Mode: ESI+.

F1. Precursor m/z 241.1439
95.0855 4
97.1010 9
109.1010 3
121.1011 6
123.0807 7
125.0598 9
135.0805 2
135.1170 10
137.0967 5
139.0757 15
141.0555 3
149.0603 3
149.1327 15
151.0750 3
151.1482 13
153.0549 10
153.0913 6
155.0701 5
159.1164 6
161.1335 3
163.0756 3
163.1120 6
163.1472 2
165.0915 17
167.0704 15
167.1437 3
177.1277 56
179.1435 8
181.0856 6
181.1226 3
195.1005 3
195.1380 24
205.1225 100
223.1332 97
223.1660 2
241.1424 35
Likely formula C13H20O4 ([M+H]+, ion C13H21O4+). Retention 2.8 min.
Peak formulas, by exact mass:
97.1010: C7H13+
121.1011: C9H13+
123.0807: C8H11O+
125.0598: C7H9O2+
135.1170: C10H15+
137.0967: C9H13O+
139.0757: C8H11O2+
149.1327: C11H17+
151.1482: C11H19+
153.0549: C8H9O3+
153.0913: C9H13O2+
155.0701: C8H11O3+
159.1164: C12H15+
163.1120: C11H15O+
165.0915: C10H13O2+
167.0704: C9H11O3+
177.1277: C12H17O+
179.1435: C12H19O+
181.0856: C10H13O3+
195.1380: C12H19O2+
205.1225: C13H17O2+
223.1332: C13H19O3+
241.1424: C13H21O4+ (precursor)

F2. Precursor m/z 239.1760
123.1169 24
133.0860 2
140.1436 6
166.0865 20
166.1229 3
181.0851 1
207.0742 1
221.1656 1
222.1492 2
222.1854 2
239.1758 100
Ion formula probably C13H23N2O2+. Retention 3.8 min.
Peak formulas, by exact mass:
123.1169: C9H15+
140.1436: C9H18N+
166.0865: C9H12NO2+
166.1229: C10H16NO+
221.1656: C13H21N2O+
222.1492: C13H20NO2+
239.1758: C13H23N2O2+ (precursor)
Chance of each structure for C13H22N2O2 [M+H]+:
1-(2,2,6,6-tetramethylpiperidin-4-yl)pyrrolidine-2,5-dione, CC1(C)CC(N2C(=O)CCC2=O)CC(C)(C)N1: 0.18
1-(2,2,6,6-tetramethylpiperidin-4-yl)pyrrolidine-2,4-dione, CC1(C)CC(N2CC(=O)CC2=O)CC(C)(C)N1: 0.04
other: 0.78

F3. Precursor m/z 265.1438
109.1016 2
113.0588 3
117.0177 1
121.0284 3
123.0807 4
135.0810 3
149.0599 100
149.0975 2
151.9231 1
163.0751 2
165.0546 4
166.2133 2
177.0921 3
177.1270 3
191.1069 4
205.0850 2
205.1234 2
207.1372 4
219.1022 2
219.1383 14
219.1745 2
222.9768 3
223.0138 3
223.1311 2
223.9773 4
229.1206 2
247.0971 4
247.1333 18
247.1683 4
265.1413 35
Ion formula C15H21O4+; adduct and structure open. Retention 4.9 min.
Peak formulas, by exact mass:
149.0599: C9H9O2+
165.0546: C9H9O3+
207.1372: C13H19O2+
219.1383: C14H19O2+
247.1333: C15H19O3+
265.1413: C15H21O4+ (precursor)

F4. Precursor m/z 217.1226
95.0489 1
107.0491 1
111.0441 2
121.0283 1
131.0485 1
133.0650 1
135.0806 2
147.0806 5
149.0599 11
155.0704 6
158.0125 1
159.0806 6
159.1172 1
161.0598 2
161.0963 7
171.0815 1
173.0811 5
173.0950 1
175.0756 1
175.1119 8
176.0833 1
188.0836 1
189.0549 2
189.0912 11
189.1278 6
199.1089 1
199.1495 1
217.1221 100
Ion formula C14H17O2+; adduct and structure open. Retention 6.4 min.
Peak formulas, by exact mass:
95.0489: C6H7O+
107.0491: C7H7O+
111.0441: C6H7O2+
121.0283: C7H5O2+
131.0485: C9H7O+
133.0650: C9H9O+
135.0806: C9H11O+
147.0806: C10H11O+
149.0599: C9H9O2+
159.0806: C11H11O+
159.1172: C12H15+
161.0598: C10H9O2+
161.0963: C11H13O+
173.0950: C12H13O+
175.0756: C11H11O2+
175.1119: C12H15O+
176.0833: C11H12O2+•
189.0912: C12H13O2+
189.1278: C13H17O+
217.1221: C14H17O2+ (precursor)

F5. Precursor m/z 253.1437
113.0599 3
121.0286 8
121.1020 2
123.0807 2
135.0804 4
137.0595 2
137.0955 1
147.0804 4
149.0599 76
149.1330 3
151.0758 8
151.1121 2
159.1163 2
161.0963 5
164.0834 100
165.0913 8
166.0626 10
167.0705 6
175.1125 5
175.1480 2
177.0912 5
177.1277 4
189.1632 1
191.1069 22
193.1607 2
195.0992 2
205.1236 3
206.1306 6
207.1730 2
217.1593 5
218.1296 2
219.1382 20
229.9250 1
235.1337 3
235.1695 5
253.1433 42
Likely formula C14H20O4 ([M+H]+, ion C14H21O4+). Retention 7.0 min.
Peak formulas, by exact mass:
121.0286: C7H5O2+
135.0804: C9H11O+
149.0599: C9H9O2+
151.0758: C9H11O2+
161.0963: C11H13O+
164.0834: C10H12O2+•
165.0913: C10H13O2+
167.0705: C9H11O3+
175.1125: C12H15O+
177.0912: C11H13O2+
191.1069: C12H15O2+
253.1433: C14H21O4+ (precursor)

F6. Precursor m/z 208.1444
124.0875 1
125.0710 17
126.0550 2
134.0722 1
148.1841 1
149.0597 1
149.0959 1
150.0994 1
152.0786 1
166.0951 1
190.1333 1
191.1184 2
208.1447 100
Likely formula C11H17N3O ([M+H]+, ion C11H18N3O+). Retention 7.8 min.
Peak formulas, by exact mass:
124.0875: C6H10N3+
125.0710: C6H9N2O+
190.1333: C11H16N3+
191.1184: C11H15N2O+
208.1447: C11H18N3O+ (precursor)

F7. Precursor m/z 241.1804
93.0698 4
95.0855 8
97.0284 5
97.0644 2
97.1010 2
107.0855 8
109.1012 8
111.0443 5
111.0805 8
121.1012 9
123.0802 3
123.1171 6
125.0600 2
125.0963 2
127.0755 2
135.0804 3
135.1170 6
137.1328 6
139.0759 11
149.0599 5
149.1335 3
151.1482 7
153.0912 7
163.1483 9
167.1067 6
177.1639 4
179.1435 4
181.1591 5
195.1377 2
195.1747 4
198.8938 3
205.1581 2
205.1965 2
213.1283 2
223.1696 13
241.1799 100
Ion formula C14H25O3+; adduct and structure open. Retention 8.9 min.
Peak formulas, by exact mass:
93.0698: C7H9+
95.0855: C7H11+
97.0284: C5H5O2+
97.0644: C6H9O+
97.1010: C7H13+
107.0855: C8H11+
109.1012: C8H13+
111.0443: C6H7O2+
111.0805: C7H11O+
121.1012: C9H13+
123.0802: C8H11O+
123.1171: C9H15+
125.0600: C7H9O2+
125.0963: C8H13O+
127.0755: C7H11O2+
135.1170: C10H15+
137.1328: C10H17+
139.0759: C8H11O2+
151.1482: C11H19+
153.0912: C9H13O2+
163.1483: C12H19+
167.1067: C10H15O2+
177.1639: C13H21+
179.1435: C12H19O+
181.1591: C12H21O+
195.1377: C12H19O2+
195.1747: C13H23O+
205.1581: C14H21O+
223.1696: C14H23O2+
241.1799: C14H25O3+ (precursor)

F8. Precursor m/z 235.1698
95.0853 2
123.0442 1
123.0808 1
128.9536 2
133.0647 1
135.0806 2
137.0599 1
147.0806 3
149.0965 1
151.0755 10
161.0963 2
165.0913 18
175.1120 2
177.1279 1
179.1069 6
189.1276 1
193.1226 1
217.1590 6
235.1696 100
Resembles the [M+H]+ spectrum of Cashmeran (CC1C(C)(C)C2=C(C(=O)CCC2)C1(C)C, m/z 207.1743); the precursor differs by +CO. So [M+H]+ of C15H22O2. The scaffold is a hypothesis. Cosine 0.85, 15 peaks. Retention 15.0 min.
Peak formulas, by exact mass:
95.0853: C7H11+
123.0442: C7H7O2+
123.0808: C8H11O+
133.0647: C9H9O+
135.0806: C9H11O+
137.0599: C8H9O2+
147.0806: C10H11O+
149.0965: C10H13O+
151.0755: C9H11O2+
161.0963: C11H13O+
165.0913: C10H13O2+
175.1120: C12H15O+
177.1279: C12H17O+
179.1069: C11H15O2+
189.1276: C13H17O+
193.1226: C12H17O2+
217.1590: C15H21O+
235.1696: C15H23O2+ (precursor)

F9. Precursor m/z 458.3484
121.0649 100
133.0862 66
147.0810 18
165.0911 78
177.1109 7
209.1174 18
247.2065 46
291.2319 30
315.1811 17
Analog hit: MG 18:3 | [M+NH4]+ | delta +88.0524 | +C4H8O2. Ion C25H48NO6+, neutral C25H44O6. Treat the relationship as a lead only. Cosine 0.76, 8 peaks. Retention 17.0 min.
Peak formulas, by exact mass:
121.0649: C8H9O+
147.0810: C10H11O+
165.0911: C10H13O2+
209.1174: C12H17O3+
247.2065: C17H27O+
315.1811: C16H27O6+

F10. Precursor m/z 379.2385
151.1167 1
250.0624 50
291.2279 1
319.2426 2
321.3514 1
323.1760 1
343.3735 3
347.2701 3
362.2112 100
Ion formula C24H31N2O2+; adduct and structure open. Retention 19.8 min.
Peak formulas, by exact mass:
362.2112: C24H28NO2+
Chance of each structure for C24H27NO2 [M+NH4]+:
Levophenacylmorphan, O=C(CN1CCC23CCCCC2C1Cc1ccc(O)cc13)c1ccccc1: 0.18
other: 0.82

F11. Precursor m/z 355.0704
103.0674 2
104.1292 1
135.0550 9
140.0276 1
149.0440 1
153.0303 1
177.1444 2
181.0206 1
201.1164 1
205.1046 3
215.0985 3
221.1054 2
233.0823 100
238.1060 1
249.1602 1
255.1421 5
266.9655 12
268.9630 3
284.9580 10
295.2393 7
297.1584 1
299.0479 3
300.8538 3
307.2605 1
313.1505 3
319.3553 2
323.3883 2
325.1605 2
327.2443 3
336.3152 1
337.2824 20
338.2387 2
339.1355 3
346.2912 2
No annotation. Retention 19.9 min.

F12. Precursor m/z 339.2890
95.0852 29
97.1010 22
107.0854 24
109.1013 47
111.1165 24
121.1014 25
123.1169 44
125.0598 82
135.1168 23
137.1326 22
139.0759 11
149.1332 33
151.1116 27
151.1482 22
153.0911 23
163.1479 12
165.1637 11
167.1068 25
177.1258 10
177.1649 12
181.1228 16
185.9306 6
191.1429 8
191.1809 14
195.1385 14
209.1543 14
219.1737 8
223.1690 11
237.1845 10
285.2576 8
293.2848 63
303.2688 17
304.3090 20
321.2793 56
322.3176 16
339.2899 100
Ion formula C21H39O3+; adduct and structure open. Retention 22.9 min.
Peak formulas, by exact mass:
95.0852: C7H11+
97.1010: C7H13+
107.0854: C8H11+
109.1013: C8H13+
111.1165: C8H15+
121.1014: C9H13+
123.1169: C9H15+
125.0598: C7H9O2+
135.1168: C10H15+
137.1326: C10H17+
139.0759: C8H11O2+
149.1332: C11H17+
151.1116: C10H15O+
151.1482: C11H19+
153.0911: C9H13O2+
163.1479: C12H19+
165.1637: C12H21+
167.1068: C10H15O2+
181.1228: C11H17O2+
195.1385: C12H19O2+
209.1543: C13H21O2+
223.1690: C14H23O2+
237.1845: C15H25O2+
285.2576: C21H33+
293.2848: C20H37O+
303.2688: C21H35O+
321.2793: C21H37O2+
339.2899: C21H39O3+ (precursor)

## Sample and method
Organism: Homo sapiens
Acquired on: LTQ Orbitrap Velos
This injection: material: primary lung fibroblasts; method: lipidomics LC-MS/MS, positive mode, HSS T3, LTQ Orbitrap Velos; treatment: mock infection (no virus); time: 0 h
Data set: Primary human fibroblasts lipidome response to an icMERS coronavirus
